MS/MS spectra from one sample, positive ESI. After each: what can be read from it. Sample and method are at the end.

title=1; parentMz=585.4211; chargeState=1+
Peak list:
(275.200, 100) C18H27O2+
(293.211, 60) C18H29O3+
(95.085, 39) C7H11+
(229.195, 36) C17H25+
(109.101, 27) C8H13+
(135.116, 24) C10H15+
(133.100, 22)
(125.059, 21) C7H9O2+
(81.070, 18) C6H9+
(121.101, 17)
(147.116, 16) C11H15+
(159.115, 16) C12H15+
(276.204, 16)
(119.085, 16) C9H11+
Call: The ion is C36H57O6+. Confidence 0.94. It comes off at 461 s.

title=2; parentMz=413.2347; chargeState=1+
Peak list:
(413.229, 100) C25H33O5+ precursor
(163.038, 67) C9H7O3+
(206.044, 19)
(189.164, 16) C14H21+
(178.049, 12)
(119.084, 12) C9H11+
(208.060, 11)
(109.101, 11) C8H13+
(411.212, 11)
(107.046, 11)
(83.087, 7)
(176.029, 7)
(165.050, 7)
(93.070, 7) C7H9+
Call: The ion is C25H33O5+. Confidence 0.92. It comes off at 474 s.

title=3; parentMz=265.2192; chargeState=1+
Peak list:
(91.054, 100) C7H7+
(133.101, 82)
(81.069, 78) C6H9+
(189.163, 77) C14H21+
(95.085, 73) C7H11+
(105.069, 67) C8H9+
(119.085, 61) C9H11+
(67.054, 56) C5H7+
(93.070, 56) C7H9+
(121.101, 54)
(147.116, 50) C11H15+
(107.085, 50) C8H11+
(79.054, 47) C6H7+
(109.101, 42) C8H13+
Call: The ion is C17H29O2+. Confidence 0.99. It comes off at 475 s.

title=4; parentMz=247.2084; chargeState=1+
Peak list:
(189.163, 100) C14H21+
(95.085, 92) C7H11+
(91.053, 82) C7H7+
(105.070, 78) C8H9+
(121.101, 69)
(133.101, 68)
(81.069, 67) C6H9+
(229.194, 64) C17H25+
(67.054, 56) C5H7+
(107.085, 55) C8H11+
(247.205, 51) C17H27O+ precursor
(135.116, 50) C10H15+
(147.116, 50) C11H15+
(79.054, 48) C6H7+
Call: The ion is C17H27O+. Confidence 1.00. It comes off at 479 s.

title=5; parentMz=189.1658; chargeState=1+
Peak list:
(91.053, 100) C7H7+
(95.085, 88) C7H11+
(189.163, 71) C14H21+ precursor
(105.069, 61) C8H9+
(133.100, 48)
(105.044, 46)
(107.087, 40)
(79.053, 38) C6H7+
(147.116, 27) C11H15+
(103.054, 25) C8H7+
(119.084, 23) C9H11+
(121.101, 22)
(93.069, 21) C7H9+
(134.104, 18)
Call: The ion is C14H21+. Confidence 1.00. It comes off at 480 s.

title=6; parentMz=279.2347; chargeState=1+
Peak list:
(81.069, 100) C6H9+
(95.086, 99) C7H11+
(67.054, 95) C5H7+
(133.102, 70)
(79.054, 66) C6H7+
(151.111, 66) C10H15O+
(91.053, 64) C7H7+
(135.116, 64) C10H15+
(121.100, 63)
(93.069, 62) C7H9+
(119.085, 61) C9H11+
(105.068, 52)
(173.132, 47)
(159.117, 45)
Call: The ion is C18H31O2+. Confidence 0.99. It comes off at 481 s.

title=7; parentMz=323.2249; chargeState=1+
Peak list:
(91.054, 100) C7H7+
(119.085, 79) C9H11+
(105.069, 77) C8H9+
(117.069, 74) C9H9+
(95.085, 71) C7H11+
(189.163, 70) C14H21+
(131.085, 70) C10H11+
(107.085, 70) C8H11+
(133.101, 67)
(81.069, 66) C6H9+
(287.199, 64) C19H27O2+
(123.080, 57) C8H11O+
(93.070, 52) C7H9+
(135.117, 46) C10H15+
Call: The ion is C19H31O4+. Confidence 0.99. It comes off at 482 s.

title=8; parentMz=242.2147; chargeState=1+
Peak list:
(224.199, 100) C14H26NO+
(84.045, 23)
(163.147, 17) C12H19+
(67.053, 13) C5H7+
(242.214, 13)
(126.092, 12) C7H12NO+
(91.054, 11) C7H7+
(197.186, 10)
(133.102, 9)
(183.075, 9)
(71.048, 9) C4H7O+
(159.115, 8)
(109.065, 8) C7H9O+
(240.190, 8)
Call: The ion is C14H28NO2+. Confidence 0.95. It comes off at 486 s.

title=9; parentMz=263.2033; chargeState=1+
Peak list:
(91.054, 100) C7H7+
(119.085, 83) C9H11+
(147.116, 82) C11H15+
(105.069, 74) C8H9+
(81.070, 71) C6H9+
(95.085, 70) C7H11+
(93.070, 63) C7H9+
(133.100, 62)
(121.101, 61)
(107.085, 59) C8H11+
(145.100, 59) C11H13+
(189.163, 57) C14H21+
(187.147, 53) C14H19+
(109.101, 52) C8H13+
Call: The ion is C17H27O2+. Confidence 1.00. It comes off at 488 s.

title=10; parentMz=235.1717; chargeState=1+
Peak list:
(235.169, 100) C15H23O2+ precursor
(91.054, 100) C7H7+
(107.085, 99) C8H11+
(123.116, 78) C9H15+
(119.085, 64) C9H11+
(93.069, 61) C7H9+
(189.161, 59)
(133.100, 53)
(69.069, 51) C5H9+
(149.131, 49) C11H17+
(105.068, 48)
(81.068, 44)
(105.043, 42)
(217.159, 41) C15H21O+
Call: The ion is C15H23O2+. Confidence 1.00. It comes off at 496 s.

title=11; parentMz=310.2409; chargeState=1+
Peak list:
(292.227, 100) C18H30NO2+
(97.101, 31) C7H13+
(293.231, 21)
(109.101, 16) C8H13+
(207.174, 16) C14H23O+
(55.054, 14) C4H7+
(137.095, 7) C9H13O+
(95.084, 7) C7H11+
(81.069, 7) C6H9+
(69.070, 6) C5H9+
(123.116, 6) C9H15+
(119.084, 5) C9H11+
(109.065, 5) C7H9O+
(111.080, 4) C7H11O+
Call: Likely formula C18H31NO3 ([M+H]+, ion C18H32NO3+). Confidence 0.93. It comes off at 497 s.

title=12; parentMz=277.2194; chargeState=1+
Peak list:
(235.169, 100) C15H23O2+
(81.069, 94) C6H9+
(91.055, 88) C7H7+
(79.054, 81) C6H7+
(95.085, 78) C7H11+
(105.069, 76) C8H9+
(119.085, 63) C9H11+
(121.100, 63)
(147.116, 54) C11H15+
(67.054, 54) C5H7+
(109.101, 54) C8H13+
(217.192, 53)
(236.172, 53)
(133.099, 51)
Call: The ion is C18H29O2+. Confidence 1.00. It comes off at 500 s.

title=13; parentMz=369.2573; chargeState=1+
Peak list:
(369.252, 100) C23H33N2O2+ precursor
(177.065, 30) C9H9N2O2+
(163.038, 27)
(189.065, 21) C10H9N2O2+
(203.081, 19) C11H11N2O2+
(217.096, 14) C12H13N2O2+
(178.073, 9) C9H10N2O2+•
(97.100, 8) C7H13+
(215.116, 8)
(149.070, 6) C8H9N2O+
(353.208, 5)
(207.175, 4) C14H23O+
(191.178, 4)
(231.110, 3)
Call: Likely formula C23H32N2O2 ([M+H]+, ion C23H33N2O2+). Confidence 0.92. It comes off at 501 s.

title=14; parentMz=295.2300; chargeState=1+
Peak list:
(91.054, 100) C7H7+
(105.069, 70) C8H9+
(79.054, 65) C6H7+
(119.085, 60) C9H11+
(81.069, 54) C6H9+
(95.085, 51) C7H11+
(133.101, 51)
(93.069, 47) C7H9+
(235.169, 41) C15H23O2+
(107.085, 41) C8H11+
(121.101, 36)
(67.054, 35) C5H7+
(109.101, 29) C8H13+
(125.059, 27) C7H9O2+
Call: The ion is C18H31O3+. Confidence 1.00. It comes off at 502 s.

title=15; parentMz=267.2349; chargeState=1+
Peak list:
(95.085, 100) C7H11+
(109.101, 84) C8H13+
(81.069, 69) C6H9+
(67.054, 52) C5H7+
(107.085, 48) C8H11+
(135.117, 48) C10H15+
(149.132, 41) C11H17+
(121.101, 36)
(79.054, 32) C6H7+
(93.069, 27) C7H9+
(123.117, 26) C9H15+
(91.054, 26) C7H7+
(105.070, 26) C8H9+
(105.043, 23)
Call: The ion is C17H31O2+. Confidence 0.99. It comes off at 503 s.

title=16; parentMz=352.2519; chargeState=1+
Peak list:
(97.100, 100) C7H13+
(207.174, 90) C14H23O+
(292.225, 73) C18H30NO2+
(109.100, 40)
(55.054, 33) C4H7+
(294.242, 28) C18H32NO2+
(137.096, 18) C9H13O+
(208.175, 18)
(111.080, 16) C7H11O+
(95.084, 16)
(69.069, 15) C5H9+
(81.069, 15) C6H9+
(57.069, 14) C4H9+
(147.117, 13) C11H15+
Call: The ion is C20H34NO4+. Confidence 1.00. It comes off at 504 s.

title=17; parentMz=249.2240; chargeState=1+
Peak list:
(95.085, 100) C7H11+
(81.070, 72) C6H9+
(109.101, 56) C8H13+
(67.054, 52) C5H7+
(93.069, 43) C7H9+
(135.116, 39) C10H15+
(105.070, 35) C8H9+
(149.133, 28) C11H17+
(121.101, 25)
(123.117, 23) C9H15+
(91.053, 23) C7H7+
(133.101, 21)
(79.055, 21) C6H7+
(119.085, 19) C9H11+
Call: The ion is C17H29O+. Confidence 1.00. It comes off at 506 s.

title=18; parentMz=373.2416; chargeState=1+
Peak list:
(165.054, 100) C9H9O3+
(163.039, 31) C9H7O3+
(231.101, 23) C14H15O3+
(81.069, 20) C6H9+
(219.099, 16)
(179.070, 14) C10H11O3+
(137.132, 14) C10H17+
(353.214, 12)
(205.086, 12) C12H13O3+
(243.101, 10) C15H15O3+
(95.085, 10) C7H11+
(299.163, 9) C19H23O3+
(166.056, 9)
(355.223, 9)
Call: Best ion formula, uncertain: C23H33O4+. Another ion of the same compound would help confirm this. Confidence 0.75. It comes off at 510 s.

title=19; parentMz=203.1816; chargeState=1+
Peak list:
(105.069, 100) C8H9+
(95.085, 93) C7H11+
(147.116, 90) C11H15+
(133.100, 54)
(109.100, 44) C8H13+
(91.054, 44) C7H7+
(203.179, 43) C15H23+ precursor
(119.084, 35) C9H11+
(107.085, 34) C8H11+
(121.099, 28)
(67.054, 25) C5H7+
(81.071, 16)
(79.054, 16) C6H7+
(123.115, 15)
Call: The ion is C15H23+. Confidence 1.00. It comes off at 512 s.

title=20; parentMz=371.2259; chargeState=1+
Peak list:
(353.211, 100) C23H29O3+
(163.038, 65) C9H7O3+
(165.054, 32) C9H9O3+
(354.213, 30)
(81.069, 20) C6H9+
(371.221, 17) C23H31O4+ precursor
(181.049, 13) C9H9O4+
(217.086, 11) C13H13O3+
(95.085, 11) C7H11+
(221.080, 11) C12H13O4+
(109.099, 8)
(164.042, 7)
(135.117, 7) C10H15+
(107.049, 6) C7H7O+
Call: The ion is C23H31O4+. Confidence 1.00. It comes off at 515 s.
Ranked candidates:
  0.10 Daurichromenic acid, CC(C)=CCCC(C)=CCCC1(C)C=Cc2c(cc(C)c(C(=O)O)c2O)O1 as [M+H]+
  0.10 CC(C)=CCCC(C)=CCCC1(C)Oc2c(C=O)c(CO)cc(O)c2CC1O as [M+H-H2O]+
  0.80 none of these

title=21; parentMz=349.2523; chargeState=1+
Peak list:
(349.248, 100) C20H33N2O3+ precursor
(97.100, 28) C7H13+
(207.173, 17) C14H23O+
(109.101, 14) C8H13+
(292.226, 11) C18H30NO2+
(55.054, 10) C4H7+
(331.238, 6) C20H31N2O2+
(81.067, 6)
(119.085, 5) C9H11+
(126.055, 4) C6H8NO2+
(109.066, 4)
(83.085, 4) C6H11+
(121.102, 4)
(208.172, 3)
Call: Best ion formula, uncertain: C20H33N2O3+. Confidence 0.57. It comes off at 515 s.

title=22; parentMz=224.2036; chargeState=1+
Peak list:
(112.075, 100) C6H10NO+
(126.091, 22) C7H12NO+
(224.200, 21) C14H26NO+ precursor
(109.101, 16) C8H13+
(109.065, 14) C7H9O+
(108.080, 14) C7H10N+
(95.049, 14) C6H7O+
(97.101, 13) C7H13+
(137.096, 12) C9H13O+
(57.069, 11) C4H9+
(84.080, 10) C5H10N+
(94.064, 9) C6H8N+
(95.085, 9) C7H11+
(110.059, 8) C6H8NO+
Call: Likely formula C14H25NO ([M+H]+, ion C14H26NO+). Confidence 0.97. It comes off at 523 s.

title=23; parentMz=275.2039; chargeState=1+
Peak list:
(229.195, 100) C17H25+
(131.085, 99) C10H11+
(91.054, 81) C7H7+
(145.101, 73) C11H13+
(257.190, 64) C18H25O+
(105.070, 63) C8H9+
(117.069, 58) C9H9+
(275.201, 43) C18H27O2+ precursor
(119.085, 40) C9H11+
(215.179, 39) C16H23+
(159.116, 37) C12H15+
(133.101, 34)
(147.115, 28)
(79.054, 28) C6H7+
Call: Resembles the [M+H-H2O]+ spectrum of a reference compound (CC1CCC2C(C(=O)O)=CC3(O)CC(C)(C)CC123, m/z 233.1536); the precursor differs by +C3H6. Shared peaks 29, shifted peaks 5. That gives C18H27O2+. The formula is firmer than the structure. It comes off at 524 s.

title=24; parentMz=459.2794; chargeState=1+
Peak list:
(203.069, 100) C12H11O3+
(233.080, 95) C13H13O4+
(221.080, 93) C12H13O4+
(189.053, 45) C11H9O3+
(423.252, 39) C27H35O4+
(441.264, 21) C27H37O5+
(175.075, 19) C11H11O2+
(215.070, 19) C13H11O3+
(411.253, 18) C26H35O4+
(95.085, 16) C7H11+
(107.085, 16) C8H11+
(234.082, 15)
(175.038, 14) C10H7O3+
(222.083, 13)
Call: The ion is C27H39O6+. Confidence 0.91. It comes off at 525 s.

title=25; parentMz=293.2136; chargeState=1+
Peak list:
(91.053, 100) C7H7+
(131.085, 81) C10H11+
(117.069, 78) C9H9+
(105.069, 72) C8H9+
(93.069, 44) C7H9+
(119.085, 42) C9H11+
(95.085, 42) C7H11+
(81.069, 41) C6H9+
(107.048, 41) C7H7O+
(115.054, 40) C9H7+
(79.054, 39) C6H7+
(229.195, 38) C17H25+
(145.101, 36) C11H13+
(121.101, 36)
Call: The ion is C18H29O3+. Confidence 1.00. It comes off at 525 s.

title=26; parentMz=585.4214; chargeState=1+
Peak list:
(229.194, 100) C17H25+
(131.085, 64) C10H11+
(275.201, 61) C18H27O2+
(257.190, 48) C18H25O+
(145.100, 43) C11H13+
(159.116, 34) C12H15+
(215.179, 28) C16H23+
(119.085, 27) C9H11+
(147.117, 25) C11H15+
(133.101, 23)
(117.069, 18) C9H9+
(173.132, 18) C13H17+
(109.101, 18) C8H13+
(91.054, 18) C7H7+
Call: The ion is C36H57O6+. Confidence 0.98. It comes off at 528 s.

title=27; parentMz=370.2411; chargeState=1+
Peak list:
(178.049, 100) C9H8NO3+
(150.054, 17) C8H8NO2+
(234.111, 16) C13H16NO3+
(204.065, 14) C11H10NO3+
(179.054, 13)
(190.049, 11) C10H8NO3+
(232.096, 8) C13H14NO3+
(161.059, 7) C10H9O2+
(147.044, 7) C9H7O2+
(122.023, 7) C6H4NO2+
(218.080, 6) C12H12NO3+
(302.175, 5) C18H24NO3+
(81.069, 5) C6H9+
(189.091, 5) C12H13O2+
Call: The ion is C23H32NO3+. Confidence 0.96. It comes off at 530 s.

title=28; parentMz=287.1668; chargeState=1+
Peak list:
(231.101, 100) C14H15O3+
(189.054, 19) C11H9O3+
(91.054, 18) C7H7+
(232.104, 13)
(147.043, 12) C9H7O2+
(105.070, 11) C8H9+
(115.055, 10) C9H7+
(119.049, 9) C8H7O+
(287.165, 8) C18H23O3+ precursor
(175.036, 8)
(109.098, 7)
(145.064, 7) C10H9O+
(142.074, 6)
(65.037, 6)
Call: The ion is C18H23O3+. Confidence 0.97. It comes off at 534 s.

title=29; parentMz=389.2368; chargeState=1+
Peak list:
(165.053, 100) C9H9O3+
(231.101, 33) C14H15O3+
(163.038, 32) C9H7O3+
(205.085, 26) C12H13O3+
(285.147, 17) C18H21O3+
(127.111, 16) C8H15O+
(153.054, 15) C8H9O3+
(353.209, 14) C23H29O3+
(179.069, 13) C10H11O3+
(203.068, 11)
(81.069, 11) C6H9+
(193.159, 11) C13H21O+
(166.057, 10)
(121.064, 10) C8H9O+
Call: Likely formula C23H32O5 ([M+H]+, ion C23H33O5+). Confidence 0.82. It comes off at 536 s.

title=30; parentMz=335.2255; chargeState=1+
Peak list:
(95.085, 100) C7H11+
(81.069, 66) C6H9+
(119.084, 63) C9H11+
(91.054, 56) C7H7+
(105.070, 52) C8H9+
(67.054, 48) C5H7+
(107.086, 47) C8H11+
(109.101, 41) C8H13+
(133.100, 41)
(93.070, 38) C7H9+
(79.053, 38) C6H7+
(131.085, 35) C10H11+
(123.116, 32) C9H15+
(121.100, 32)
Call: Formula only (level 4): ion C20H31O4+; adduct uncertain. It comes off at 542 s.

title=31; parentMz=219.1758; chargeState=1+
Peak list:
(105.069, 100) C8H9+
(105.044, 74)
(201.162, 67) C15H21+
(145.101, 66) C11H13+
(91.053, 63) C7H7+
(107.085, 61) C8H11+
(175.147, 59) C13H19+
(119.085, 43) C9H11+
(109.101, 41) C8H13+
(159.115, 39) C12H15+
(79.054, 36) C6H7+
(55.054, 34) C4H7+
(117.069, 30) C9H9+
(121.100, 28)
Call: The ion is C15H23O+. Confidence 1.00. It comes off at 546 s.

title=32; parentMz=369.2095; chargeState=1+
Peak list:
(179.034, 100) C9H7O4+
(245.080, 71) C14H13O4+
(219.065, 49) C12H11O4+
(151.038, 26) C8H7O3+
(227.069, 26) C14H11O3+
(95.085, 25) C7H11+
(259.095, 25) C15H15O4+
(163.038, 23) C9H7O3+
(135.116, 21) C10H15+
(109.101, 21) C8H13+
(369.205, 20) C23H29O4+ precursor
(81.070, 20) C6H9+
(199.076, 18) C13H11O2+
(121.101, 17)
Call: The ion is C23H29O4+. Confidence 0.99. It comes off at 557 s.

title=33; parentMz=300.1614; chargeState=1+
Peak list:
(244.096, 100) C14H14NO3+
(283.134, 49) C18H19O3+
(175.074, 39) C11H11O2+
(231.137, 25) C15H19O2+
(128.062, 23) C10H8+•
(129.070, 15) C10H9+
(91.054, 15) C7H7+
(241.087, 14) C15H13O3+
(173.095, 14) C12H13O+
(245.100, 13)
(132.056, 12) C9H8O+•
(155.083, 12)
(169.065, 12) C12H9O+
(193.086, 11) C11H13O3+
Call: Best ion formula, uncertain: C18H22NO3+. Confidence 0.59. It comes off at 558 s.

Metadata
Source: Stachybotrys
Mass spectrometer: Xevo G2 Q-Tof
Study design: Saprobic Stachybotrys fungi isolated from semi-arid regions of Brazil were cultured with different additives, likely to induce spirolactam/spirolactone metabolites. Each treatment has a matching blank (medium) sample.
Sample: treatment: SAHA (HDAC inhibitor)
Project: Stachybotrys at
